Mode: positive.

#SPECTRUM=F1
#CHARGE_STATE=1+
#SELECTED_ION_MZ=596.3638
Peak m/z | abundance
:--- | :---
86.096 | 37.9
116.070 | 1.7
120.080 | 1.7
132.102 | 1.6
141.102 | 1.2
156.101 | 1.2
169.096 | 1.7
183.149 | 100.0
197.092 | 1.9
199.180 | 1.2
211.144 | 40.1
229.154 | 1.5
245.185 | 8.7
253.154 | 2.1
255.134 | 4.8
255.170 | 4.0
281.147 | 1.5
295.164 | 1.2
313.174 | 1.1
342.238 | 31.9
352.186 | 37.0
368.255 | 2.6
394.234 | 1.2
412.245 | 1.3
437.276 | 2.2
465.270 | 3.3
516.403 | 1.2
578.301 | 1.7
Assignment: Ion C29H50N5O8+, likely [M+H]+ of C29H49N5O8; structure open. Elutes at 222 s.

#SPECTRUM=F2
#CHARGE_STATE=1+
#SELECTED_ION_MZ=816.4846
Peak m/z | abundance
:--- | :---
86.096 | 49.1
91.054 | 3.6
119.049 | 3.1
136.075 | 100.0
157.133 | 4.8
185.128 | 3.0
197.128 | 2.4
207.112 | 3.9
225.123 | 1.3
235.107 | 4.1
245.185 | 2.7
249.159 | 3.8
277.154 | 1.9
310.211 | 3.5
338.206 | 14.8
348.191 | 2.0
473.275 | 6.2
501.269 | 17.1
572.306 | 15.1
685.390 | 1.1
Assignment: Ion C41H66N7O10+, likely [M+H]+ of C41H65N7O10; structure open. Elutes at 224 s.

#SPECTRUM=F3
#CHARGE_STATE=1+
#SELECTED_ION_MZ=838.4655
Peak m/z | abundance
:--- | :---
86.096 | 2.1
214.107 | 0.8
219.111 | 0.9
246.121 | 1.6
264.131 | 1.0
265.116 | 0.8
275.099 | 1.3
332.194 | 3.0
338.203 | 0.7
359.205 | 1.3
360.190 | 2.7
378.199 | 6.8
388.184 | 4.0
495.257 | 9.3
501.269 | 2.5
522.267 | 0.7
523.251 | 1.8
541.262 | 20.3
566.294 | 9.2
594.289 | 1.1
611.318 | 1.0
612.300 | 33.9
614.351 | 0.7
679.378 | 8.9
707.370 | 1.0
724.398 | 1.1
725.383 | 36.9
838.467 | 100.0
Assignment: Ion C41H65N7NaO10+, likely [M+Na]+ of C41H65N7O10; structure open. Elutes at 224 s.

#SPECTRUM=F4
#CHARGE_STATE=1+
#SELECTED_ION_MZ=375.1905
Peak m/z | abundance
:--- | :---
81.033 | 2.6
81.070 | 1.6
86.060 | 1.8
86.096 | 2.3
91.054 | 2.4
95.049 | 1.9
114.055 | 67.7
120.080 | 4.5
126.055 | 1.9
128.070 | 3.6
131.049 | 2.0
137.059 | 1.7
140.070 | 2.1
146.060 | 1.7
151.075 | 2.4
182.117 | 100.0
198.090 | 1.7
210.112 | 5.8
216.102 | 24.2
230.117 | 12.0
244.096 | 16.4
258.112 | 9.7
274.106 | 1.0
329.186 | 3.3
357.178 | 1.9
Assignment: Ion C20H27N2O5+, likely [M+H]+ of C20H26N2O5; structure open. Elutes at 227 s.

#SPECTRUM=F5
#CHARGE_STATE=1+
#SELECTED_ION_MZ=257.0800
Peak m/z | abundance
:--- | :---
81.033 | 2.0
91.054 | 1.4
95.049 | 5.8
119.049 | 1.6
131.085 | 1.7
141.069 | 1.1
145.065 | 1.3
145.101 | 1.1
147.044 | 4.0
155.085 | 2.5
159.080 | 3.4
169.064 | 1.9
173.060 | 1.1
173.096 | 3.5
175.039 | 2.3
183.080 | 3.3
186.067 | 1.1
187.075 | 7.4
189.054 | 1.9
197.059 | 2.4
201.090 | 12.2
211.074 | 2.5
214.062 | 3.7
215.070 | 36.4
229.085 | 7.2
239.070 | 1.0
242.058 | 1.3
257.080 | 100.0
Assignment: Composition C15H13O4+; not identified further. Elutes at 228 s.

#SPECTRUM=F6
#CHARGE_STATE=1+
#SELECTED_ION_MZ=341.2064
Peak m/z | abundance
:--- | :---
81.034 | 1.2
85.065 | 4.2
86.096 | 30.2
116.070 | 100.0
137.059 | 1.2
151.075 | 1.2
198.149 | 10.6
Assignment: Ion C17H29N2O5+, likely [M+H]+ of C17H28N2O5; structure open. Class: Carboxylic acids and derivatives. Elutes at 228 s.
Structure candidates for C17H28N2O5 [M+H]+, most likely first: CCC(C)C(=O)C(=O)NC(C(=O)N1CCCC1C(=O)O)C(C)CC (in silico): 0.08; CCC(C)C(NC(=O)C(=O)CC(C)C)C(=O)N1CCCC1C(=O)O (in silico): 0.03; not listed: 0.89

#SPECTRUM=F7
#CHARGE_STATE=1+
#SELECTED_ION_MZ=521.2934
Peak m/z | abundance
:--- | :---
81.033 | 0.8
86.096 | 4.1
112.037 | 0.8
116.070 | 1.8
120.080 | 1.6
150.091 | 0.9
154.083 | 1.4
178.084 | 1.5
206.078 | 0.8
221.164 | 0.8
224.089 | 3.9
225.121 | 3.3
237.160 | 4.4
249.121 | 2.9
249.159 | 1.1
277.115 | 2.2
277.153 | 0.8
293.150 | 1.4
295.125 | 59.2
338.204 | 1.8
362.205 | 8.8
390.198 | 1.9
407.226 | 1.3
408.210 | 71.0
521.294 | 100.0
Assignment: Ion C24H42N4NaO7+, likely [M+Na]+ of C24H42N4O7; structure open. Class: Carboxylic acids and derivatives. Elutes at 230 s.

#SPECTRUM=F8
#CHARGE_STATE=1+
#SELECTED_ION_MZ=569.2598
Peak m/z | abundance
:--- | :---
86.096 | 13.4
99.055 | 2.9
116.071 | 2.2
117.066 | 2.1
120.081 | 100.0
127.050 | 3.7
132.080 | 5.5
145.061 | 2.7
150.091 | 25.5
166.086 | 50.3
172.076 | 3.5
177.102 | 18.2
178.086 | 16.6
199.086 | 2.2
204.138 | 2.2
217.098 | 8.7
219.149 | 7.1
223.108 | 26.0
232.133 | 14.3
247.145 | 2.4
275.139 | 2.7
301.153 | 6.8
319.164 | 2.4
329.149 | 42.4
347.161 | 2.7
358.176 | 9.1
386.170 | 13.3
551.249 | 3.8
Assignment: Ion C29H37N4O8+, likely [M+H]+ of C29H36N4O8; structure open. Class: Carboxylic acids and derivatives. Elutes at 231 s.

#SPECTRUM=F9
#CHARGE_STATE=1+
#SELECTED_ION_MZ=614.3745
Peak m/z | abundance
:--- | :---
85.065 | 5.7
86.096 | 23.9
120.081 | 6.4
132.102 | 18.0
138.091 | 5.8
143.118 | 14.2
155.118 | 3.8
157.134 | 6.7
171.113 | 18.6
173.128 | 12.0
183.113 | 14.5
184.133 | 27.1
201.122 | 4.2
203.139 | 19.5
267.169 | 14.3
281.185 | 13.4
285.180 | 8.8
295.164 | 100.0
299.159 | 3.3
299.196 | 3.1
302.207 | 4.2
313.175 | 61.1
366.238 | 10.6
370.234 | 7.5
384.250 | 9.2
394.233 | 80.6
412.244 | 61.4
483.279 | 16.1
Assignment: Ion C29H52N5O9+, likely [M+H]+ of C29H51N5O9; structure open. Elutes at 232 s.

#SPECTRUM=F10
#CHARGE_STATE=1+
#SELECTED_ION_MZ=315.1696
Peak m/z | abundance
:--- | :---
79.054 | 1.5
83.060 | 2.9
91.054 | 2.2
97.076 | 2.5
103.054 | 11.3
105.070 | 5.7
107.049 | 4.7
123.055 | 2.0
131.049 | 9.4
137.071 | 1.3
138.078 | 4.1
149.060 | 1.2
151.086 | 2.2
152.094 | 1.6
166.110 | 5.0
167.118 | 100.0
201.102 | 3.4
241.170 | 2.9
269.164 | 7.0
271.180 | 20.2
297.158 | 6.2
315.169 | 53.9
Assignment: Tentative composition C18H23N2O3+. Elutes at 233 s.

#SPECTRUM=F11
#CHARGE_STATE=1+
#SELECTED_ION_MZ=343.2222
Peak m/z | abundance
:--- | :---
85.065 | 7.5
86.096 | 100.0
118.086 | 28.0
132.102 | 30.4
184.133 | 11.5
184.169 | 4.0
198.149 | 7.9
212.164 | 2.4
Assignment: Ion C17H31N2O5+, likely [M+H]+ of C17H30N2O5; structure open. Class: Carboxylic acids and derivatives. Elutes at 240 s.
Structure candidates for C17H30N2O5 [M+H]+, most likely first: CC(C)CC(=O)C(=O)NC(CC(C)C)C(=O)NC(C(=O)O)C(C)C (in silico): 0.07; CCC(C)C(=O)C(=O)NC(CC(C)C)C(=O)NC(C(=O)O)C(C)C (in silico): 0.03; not listed: 0.90

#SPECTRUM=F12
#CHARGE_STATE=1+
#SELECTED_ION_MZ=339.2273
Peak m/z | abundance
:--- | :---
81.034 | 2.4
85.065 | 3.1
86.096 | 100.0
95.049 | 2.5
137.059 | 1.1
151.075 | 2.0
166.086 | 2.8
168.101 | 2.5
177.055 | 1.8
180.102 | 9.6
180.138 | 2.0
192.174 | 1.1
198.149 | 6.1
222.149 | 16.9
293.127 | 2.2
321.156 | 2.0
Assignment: Tentative composition C18H31N2O4+. Elutes at 241 s.

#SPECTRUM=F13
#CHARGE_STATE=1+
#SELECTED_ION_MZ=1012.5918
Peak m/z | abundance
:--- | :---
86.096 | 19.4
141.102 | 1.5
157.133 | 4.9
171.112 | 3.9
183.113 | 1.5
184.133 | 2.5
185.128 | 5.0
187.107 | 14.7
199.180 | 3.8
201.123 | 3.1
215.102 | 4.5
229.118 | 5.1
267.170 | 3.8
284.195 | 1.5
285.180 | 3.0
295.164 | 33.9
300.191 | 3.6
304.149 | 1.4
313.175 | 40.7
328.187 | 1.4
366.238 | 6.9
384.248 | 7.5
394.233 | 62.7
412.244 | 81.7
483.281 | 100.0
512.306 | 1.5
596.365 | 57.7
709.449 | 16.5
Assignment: Unknown. Elutes at 245 s.

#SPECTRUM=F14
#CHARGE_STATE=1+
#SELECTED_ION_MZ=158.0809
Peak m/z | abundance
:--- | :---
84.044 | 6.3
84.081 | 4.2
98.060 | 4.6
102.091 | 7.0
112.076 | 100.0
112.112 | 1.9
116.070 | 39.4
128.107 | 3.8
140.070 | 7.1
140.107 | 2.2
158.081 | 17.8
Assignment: Best structure, with high confidence: N-acetylproline, CC(=O)N1CCCC1C(=O)O (C7H11NO3, [M+H]+). Class: Carboxylic acids and derivatives. Elutes at 248 s.
Structure candidates for C7H11NO3 [M+H]+, most likely first: N-acetylproline, CC(=O)N1CCCC1C(=O)O: 0.91; not listed: 0.09

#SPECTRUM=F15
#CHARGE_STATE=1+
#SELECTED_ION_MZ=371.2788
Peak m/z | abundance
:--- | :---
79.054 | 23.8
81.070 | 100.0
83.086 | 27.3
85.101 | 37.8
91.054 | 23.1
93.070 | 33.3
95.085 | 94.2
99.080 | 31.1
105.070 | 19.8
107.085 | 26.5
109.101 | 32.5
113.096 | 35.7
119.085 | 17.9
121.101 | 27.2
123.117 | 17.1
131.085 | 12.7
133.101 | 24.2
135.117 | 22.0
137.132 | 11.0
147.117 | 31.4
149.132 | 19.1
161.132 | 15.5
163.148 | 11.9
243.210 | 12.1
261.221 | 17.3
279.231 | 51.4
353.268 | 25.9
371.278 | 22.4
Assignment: Composition C21H39O5+; not identified further. Elutes at 248 s.

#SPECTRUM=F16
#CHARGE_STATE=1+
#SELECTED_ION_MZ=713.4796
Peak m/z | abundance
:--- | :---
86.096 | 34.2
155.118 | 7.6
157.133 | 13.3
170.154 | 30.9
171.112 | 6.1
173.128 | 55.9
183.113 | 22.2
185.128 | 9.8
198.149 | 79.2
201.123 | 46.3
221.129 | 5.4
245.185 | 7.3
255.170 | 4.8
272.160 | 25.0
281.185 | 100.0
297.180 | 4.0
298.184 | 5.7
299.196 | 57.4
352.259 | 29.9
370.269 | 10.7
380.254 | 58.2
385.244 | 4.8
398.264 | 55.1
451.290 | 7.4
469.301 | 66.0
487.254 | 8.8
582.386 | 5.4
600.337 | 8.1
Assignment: Ion C35H65N6O9+, likely [M+H]+ of C35H64N6O9; structure open. Elutes at 248 s.

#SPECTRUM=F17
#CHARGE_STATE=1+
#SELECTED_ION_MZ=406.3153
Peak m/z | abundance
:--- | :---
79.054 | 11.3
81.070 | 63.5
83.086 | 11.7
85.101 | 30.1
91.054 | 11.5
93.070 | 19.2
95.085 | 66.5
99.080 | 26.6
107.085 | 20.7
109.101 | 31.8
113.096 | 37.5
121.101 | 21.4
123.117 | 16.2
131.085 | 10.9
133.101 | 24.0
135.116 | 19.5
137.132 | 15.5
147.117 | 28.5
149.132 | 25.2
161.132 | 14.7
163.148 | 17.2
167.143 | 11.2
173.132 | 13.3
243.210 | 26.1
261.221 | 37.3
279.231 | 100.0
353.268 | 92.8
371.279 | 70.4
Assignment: Ion C21H44NO6+, likely [M+NH4]+ of C21H40O6; structure open. Class: Fatty Acyls. Elutes at 250 s.

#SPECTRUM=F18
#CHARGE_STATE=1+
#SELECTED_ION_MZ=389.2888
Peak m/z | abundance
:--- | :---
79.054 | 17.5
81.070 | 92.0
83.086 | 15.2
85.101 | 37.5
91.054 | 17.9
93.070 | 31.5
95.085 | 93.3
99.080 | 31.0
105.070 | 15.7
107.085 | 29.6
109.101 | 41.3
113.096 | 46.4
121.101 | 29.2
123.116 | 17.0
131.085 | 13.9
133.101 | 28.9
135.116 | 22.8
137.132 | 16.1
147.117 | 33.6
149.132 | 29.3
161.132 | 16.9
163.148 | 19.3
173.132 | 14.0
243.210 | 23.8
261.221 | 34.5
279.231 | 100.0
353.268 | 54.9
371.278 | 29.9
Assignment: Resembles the [M+H]+ spectrum of MG 18:2 (m/z 355.2843); the precursor differs by +H2O2. Ion C21H41O6+, neutral C21H40O6. The scaffold is a hypothesis. Elutes at 250 s.

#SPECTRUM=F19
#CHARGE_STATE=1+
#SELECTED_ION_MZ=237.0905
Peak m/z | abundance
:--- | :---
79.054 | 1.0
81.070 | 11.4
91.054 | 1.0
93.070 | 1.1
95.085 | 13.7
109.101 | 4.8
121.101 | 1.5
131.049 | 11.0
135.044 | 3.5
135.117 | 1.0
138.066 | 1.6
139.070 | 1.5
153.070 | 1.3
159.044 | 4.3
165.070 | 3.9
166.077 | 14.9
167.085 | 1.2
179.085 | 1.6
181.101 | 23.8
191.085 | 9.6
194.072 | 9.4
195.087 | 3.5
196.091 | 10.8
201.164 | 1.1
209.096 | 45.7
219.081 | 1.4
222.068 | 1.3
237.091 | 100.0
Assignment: Composition C16H13O2+; not identified further. Elutes at 251 s.

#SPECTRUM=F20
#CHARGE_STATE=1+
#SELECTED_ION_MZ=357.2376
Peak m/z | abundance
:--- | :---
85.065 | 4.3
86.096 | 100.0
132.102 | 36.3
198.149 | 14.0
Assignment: Ion C18H33N2O5+, likely [M+H]+ of C18H32N2O5; structure open. Class: Carboxylic acids and derivatives. Elutes at 255 s.

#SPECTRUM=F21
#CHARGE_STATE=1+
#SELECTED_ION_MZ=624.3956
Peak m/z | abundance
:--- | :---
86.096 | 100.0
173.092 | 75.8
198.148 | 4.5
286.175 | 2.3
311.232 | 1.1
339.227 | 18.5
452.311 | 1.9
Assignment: Ion C31H54N5O8+, likely [M+H]+ of C31H53N5O8; structure open. Elutes at 257 s.

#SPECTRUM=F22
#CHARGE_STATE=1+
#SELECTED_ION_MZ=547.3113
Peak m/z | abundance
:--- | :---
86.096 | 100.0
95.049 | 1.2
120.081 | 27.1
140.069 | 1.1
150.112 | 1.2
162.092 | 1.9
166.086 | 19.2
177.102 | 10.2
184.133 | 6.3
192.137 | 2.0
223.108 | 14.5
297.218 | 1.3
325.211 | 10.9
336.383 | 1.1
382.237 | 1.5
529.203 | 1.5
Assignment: Ion C28H43N4O7+, likely [M+H]+ of C28H42N4O7; structure open. Elutes at 258 s.

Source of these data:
MS platform: Q Exactive
Method: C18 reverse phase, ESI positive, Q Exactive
Material: coffee stain extract
Extract: methanol-water (1:1)
Run type: standard
Title: phase2 1000 teeth
